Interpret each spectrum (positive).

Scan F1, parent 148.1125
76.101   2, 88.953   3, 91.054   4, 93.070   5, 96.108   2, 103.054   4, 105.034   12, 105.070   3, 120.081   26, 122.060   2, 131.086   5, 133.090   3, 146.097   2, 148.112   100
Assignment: Composition C10H14N+; not identified further. Elutes at 2.0 min.
Peak formulas, by exact mass: m/z 91.054 C7H7+ (loss of C3H7N) | m/z 93.070 C7H9+ (loss of C3H5N) | m/z 103.054 C8H7+ (loss of C2H7N) | m/z 105.070 C8H9+ (loss of C2H5N) | m/z 120.081 C8H10N+ (loss of C2H4) | m/z 131.086 C10H11+ (loss of NH3) | m/z 148.112 C10H14N+ precursor

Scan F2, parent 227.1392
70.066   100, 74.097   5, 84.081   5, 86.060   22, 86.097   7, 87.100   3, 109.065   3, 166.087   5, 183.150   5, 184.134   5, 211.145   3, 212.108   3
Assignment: Ion C11H19N2O3+, likely [M+H]+ of C11H18N2O3; structure open. Likely class: Carboxylic acids and derivatives. Elutes at 1.9 min.
Peak formulas, by exact mass: m/z 70.066 C4H8N+ | m/z 74.097 C4H12N+ | m/z 84.081 C5H10N+ | m/z 86.060 C4H8NO+ | m/z 86.097 C5H12N+ | m/z 166.087 C9H12NO2+ (loss of C2H7NO) | m/z 183.150 C10H19N2O+ (loss of CO2) | m/z 184.134 C10H18NO2+ (loss of HNCO)

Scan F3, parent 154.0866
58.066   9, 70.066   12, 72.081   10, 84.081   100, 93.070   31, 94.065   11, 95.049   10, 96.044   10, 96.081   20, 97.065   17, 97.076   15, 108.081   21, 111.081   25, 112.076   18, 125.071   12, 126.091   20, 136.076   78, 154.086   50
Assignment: Composition C8H12NO2+; not identified further. Elutes at 1.9 min.
Peak formulas, by exact mass: m/z 58.066 C3H8N+ (loss of C5H4O2) | m/z 70.066 C4H8N+ (loss of C4H4O2) | m/z 72.081 C4H10N+ (loss of C4H2O2) | m/z 84.081 C5H10N+ (loss of C3H2O2) | m/z 93.070 C7H9+ (loss of CH3NO2) | m/z 94.065 C6H8N+ (loss of C2H4O2) | m/z 95.049 C6H7O+ (loss of C2H5NO) | m/z 96.044 C5H6NO+ (loss of C3H6O) | m/z 96.081 C6H10N+ (loss of C2H2O2) | m/z 97.065 C6H9O+ (loss of C2H3NO) | m/z 108.081 C7H10N+ (loss of CH2O2) | m/z 111.081 C7H11O+ (loss of HNCO) | m/z 112.076 C6H10NO+ (loss of C2H2O) | m/z 126.091 C7H12NO+ (loss of CO) | m/z 136.076 C8H10NO+ (loss of H2O) | m/z 154.086 C8H12NO2+ precursor

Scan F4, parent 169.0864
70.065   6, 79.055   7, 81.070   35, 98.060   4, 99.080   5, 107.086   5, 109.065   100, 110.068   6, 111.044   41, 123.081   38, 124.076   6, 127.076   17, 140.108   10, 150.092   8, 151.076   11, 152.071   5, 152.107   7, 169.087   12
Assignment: Composition C9H13O3+; not identified further. Elutes at 2.0 min.
Peak formulas, by exact mass: m/z 79.055 C6H7+ (loss of C3H6O3) | m/z 81.070 C6H9+ (loss of C3H4O3) | m/z 99.080 C6H11O+ (loss of C3H2O2) | m/z 107.086 C8H11+ (loss of CH2O3) | m/z 109.065 C7H9O+ (loss of C2H4O2) | m/z 111.044 C6H7O2+ (loss of C3H6O) | m/z 123.081 C8H11O+ (loss of CH2O2) | m/z 127.076 C7H11O2+ (loss of C2H2O) | m/z 151.076 C9H11O2+ (loss of H2O) | m/z 169.087 C9H13O3+ precursor

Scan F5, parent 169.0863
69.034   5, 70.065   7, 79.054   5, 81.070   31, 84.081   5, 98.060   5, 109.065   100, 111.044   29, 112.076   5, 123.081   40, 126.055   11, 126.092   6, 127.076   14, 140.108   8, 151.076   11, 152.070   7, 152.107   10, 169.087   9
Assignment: Composition C9H13O3+; not identified further. Possibly formed in the source. Elutes at 1.9 min.
Peak formulas, by exact mass: m/z 69.034 C4H5O+ | m/z 79.054 C6H7+ (loss of C3H6O3) | m/z 81.070 C6H9+ (loss of C3H4O3) | m/z 109.065 C7H9O+ (loss of C2H4O2) | m/z 111.044 C6H7O2+ (loss of C3H6O) | m/z 123.081 C8H11O+ (loss of CH2O2) | m/z 127.076 C7H11O2+ (loss of C2H2O) | m/z 151.076 C9H11O2+ (loss of H2O) | m/z 169.087 C9H13O3+ precursor

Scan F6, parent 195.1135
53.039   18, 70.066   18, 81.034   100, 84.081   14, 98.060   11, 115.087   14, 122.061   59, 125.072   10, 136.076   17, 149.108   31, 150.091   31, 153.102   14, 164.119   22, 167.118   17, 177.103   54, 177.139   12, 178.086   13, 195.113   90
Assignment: Composition C10H15N2O2+; not identified further. Elutes at 2.0 min.
Peak formulas, by exact mass: m/z 53.039 C4H5+ | m/z 70.066 C4H8N+ | m/z 81.034 C5H5O+ | m/z 84.081 C5H10N+ | m/z 98.060 C5H8NO+ (loss of C5H7NO) | m/z 115.087 C5H11N2O+ (loss of C5H4O) | m/z 122.061 C7H8NO+ (loss of C3H7NO) | m/z 125.072 C6H9N2O+ (loss of C4H6O) | m/z 136.076 C8H10NO+ (loss of C2H5NO) | m/z 149.108 C9H13N2+ (loss of CH2O2) | m/z 150.091 C9H12NO+ (loss of CH3NO) | m/z 153.102 C8H13N2O+ (loss of C2H2O) | m/z 167.118 C9H15N2O+ (loss of CO) | m/z 177.103 C10H13N2O+ (loss of H2O) | m/z 178.086 C10H12NO2+ (loss of NH3) | m/z 195.113 C10H15N2O2+ precursor

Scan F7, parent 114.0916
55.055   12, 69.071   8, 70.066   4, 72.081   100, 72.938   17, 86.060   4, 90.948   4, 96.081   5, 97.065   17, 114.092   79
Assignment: Composition C6H12NO+; not identified further. Elutes at 1.9 min.
Peak formulas, by exact mass: m/z 55.055 C4H7+ (loss of C2H5NO) | m/z 69.071 C5H9+ (loss of CH3NO) | m/z 70.066 C4H8N+ (loss of C2H4O) | m/z 72.081 C4H10N+ (loss of C2H2O) | m/z 86.060 C4H8NO+ (loss of C2H4) | m/z 96.081 C6H10N+ (loss of H2O) | m/z 97.065 C6H9O+ (loss of NH3) | m/z 114.092 C6H12NO+ precursor

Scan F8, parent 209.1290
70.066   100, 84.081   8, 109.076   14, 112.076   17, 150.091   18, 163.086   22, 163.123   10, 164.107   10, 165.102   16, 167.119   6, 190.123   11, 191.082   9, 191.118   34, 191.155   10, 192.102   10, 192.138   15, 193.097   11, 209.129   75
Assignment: Composition C11H17N2O2+; not identified further. Elutes at 1.9 min.
Peak formulas, by exact mass: m/z 70.066 C4H8N+ | m/z 84.081 C5H10N+ | m/z 109.076 C6H9N2+ | m/z 112.076 C6H10NO+ (loss of C5H7NO) | m/z 150.091 C9H12NO+ (loss of C2H5NO) | m/z 163.086 C9H11N2O+ (loss of C2H6O) | m/z 163.123 C10H15N2+ (loss of CH2O2) | m/z 164.107 C10H14NO+ (loss of CH3NO) | m/z 165.102 C9H13N2O+ (loss of C2H4O) | m/z 167.119 C9H15N2O+ (loss of C2H2O) | m/z 191.118 C11H15N2O+ (loss of H2O) | m/z 192.102 C11H14NO2+ (loss of NH3) | m/z 193.097 C10H13N2O2+ (loss of CH4) | m/z 209.129 C11H17N2O2+ precursor

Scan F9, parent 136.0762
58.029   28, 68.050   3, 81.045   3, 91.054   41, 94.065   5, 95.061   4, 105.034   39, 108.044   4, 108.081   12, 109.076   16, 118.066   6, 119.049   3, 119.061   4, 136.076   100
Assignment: Composition C8H10NO+; not identified further. Elutes at 1.9 min.
Peak formulas, by exact mass: m/z 58.029 C2H4NO+ (loss of C6H6) | m/z 68.050 C4H6N+ (loss of C4H4O) | m/z 91.054 C7H7+ (loss of CH3NO) | m/z 94.065 C6H8N+ (loss of C2H2O) | m/z 105.034 C7H5O+ (loss of CH5N) | m/z 108.044 C6H6NO+ (loss of C2H4) | m/z 108.081 C7H10N+ (loss of CO) | m/z 118.066 C8H8N+ (loss of H2O) | m/z 119.049 C8H7O+ (loss of NH3) | m/z 136.076 C8H10NO+ precursor

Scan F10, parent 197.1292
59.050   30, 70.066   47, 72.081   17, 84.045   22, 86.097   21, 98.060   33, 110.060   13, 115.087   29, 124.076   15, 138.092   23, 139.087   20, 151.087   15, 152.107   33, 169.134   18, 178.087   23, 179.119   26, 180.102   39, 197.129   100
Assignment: Tentative composition C10H17N2O2+. Elutes at 1.9 min.
Peak formulas, by exact mass: m/z 59.050 C3H7O+ | m/z 70.066 C4H8N+ | m/z 72.081 C4H10N+ | m/z 84.045 C4H6NO+ | m/z 86.097 C5H12N+ | m/z 98.060 C5H8NO+ (loss of C5H9NO) | m/z 110.060 C6H8NO+ (loss of C4H9NO) | m/z 115.087 C5H11N2O+ (loss of C5H6O) | m/z 124.076 C7H10NO+ (loss of C3H7NO) | m/z 138.092 C8H12NO+ (loss of C2H5NO) | m/z 139.087 C7H11N2O+ (loss of C3H6O) | m/z 151.087 C8H11N2O+ (loss of C2H6O) | m/z 152.107 C9H14NO+ (loss of CH3NO) | m/z 169.134 C9H17N2O+ (loss of CO) | m/z 179.119 C10H15N2O+ (loss of H2O) | m/z 180.102 C10H14NO2+ (loss of NH3) | m/z 197.129 C10H17N2O2+ precursor

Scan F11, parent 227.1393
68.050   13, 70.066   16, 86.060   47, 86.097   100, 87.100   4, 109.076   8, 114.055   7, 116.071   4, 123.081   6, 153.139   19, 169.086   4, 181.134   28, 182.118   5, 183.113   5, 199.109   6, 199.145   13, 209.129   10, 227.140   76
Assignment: Ion C11H19N2O3+, likely [M+H]+ of C11H18N2O3; structure open. Likely class: Carboxylic acids and derivatives. Elutes at 2.0 min.
Peak formulas, by exact mass: m/z 68.050 C4H6N+ | m/z 70.066 C4H8N+ | m/z 86.060 C4H8NO+ | m/z 86.097 C5H12N+ | m/z 109.076 C6H9N2+ | m/z 114.055 C5H8NO2+ | m/z 116.071 C5H10NO2+ | m/z 123.081 C8H11O+ | m/z 153.139 C9H17N2+ (loss of C2H2O3) | m/z 181.134 C10H17N2O+ (loss of CH2O2) | m/z 182.118 C10H16NO2+ (loss of CH3NO) | m/z 183.113 C9H15N2O2+ (loss of C2H4O) | m/z 199.109 C9H15N2O3+ (loss of C2H4) | m/z 199.145 C10H19N2O2+ (loss of CO) | m/z 209.129 C11H17N2O2+ (loss of H2O) | m/z 227.140 C11H19N2O3+ precursor
Structure candidates for C11H18N2O3 [M+H]+, most likely first: CC(C)CC1NC(=O)C2C(O)CCN2C1=O, p=0.18 | CC(C)CC1N=C(O)C2CCC(O)N2C1=O, p=0.08 | CCC(C)C1NC(=O)C2C(O)CCN2C1=O, p=0.07 | not listed, p=0.67

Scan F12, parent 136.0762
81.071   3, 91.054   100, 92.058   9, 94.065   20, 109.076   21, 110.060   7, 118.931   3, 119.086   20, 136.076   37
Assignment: Composition C8H10NO+; not identified further. Elutes at 1.9 min.
Peak formulas, by exact mass: m/z 91.054 C7H7+ (loss of CH3NO) | m/z 94.065 C6H8N+ (loss of C2H2O) | m/z 110.060 C6H8NO+ (loss of C2H2) | m/z 136.076 C8H10NO+ precursor

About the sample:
Organism or sample type: Homo sapiens
MS platform: Q Exactive
Preparation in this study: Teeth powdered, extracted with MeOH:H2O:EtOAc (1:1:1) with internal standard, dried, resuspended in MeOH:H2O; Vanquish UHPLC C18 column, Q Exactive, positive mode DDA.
Sample: material: tooth crown (enamel and dentin); method: C18 LC-MS/MS positive mode DDA, Q Exactive; treatment: hydrogen peroxide bleaching
Dataset: phase 3 300 human teeth samples
Accession: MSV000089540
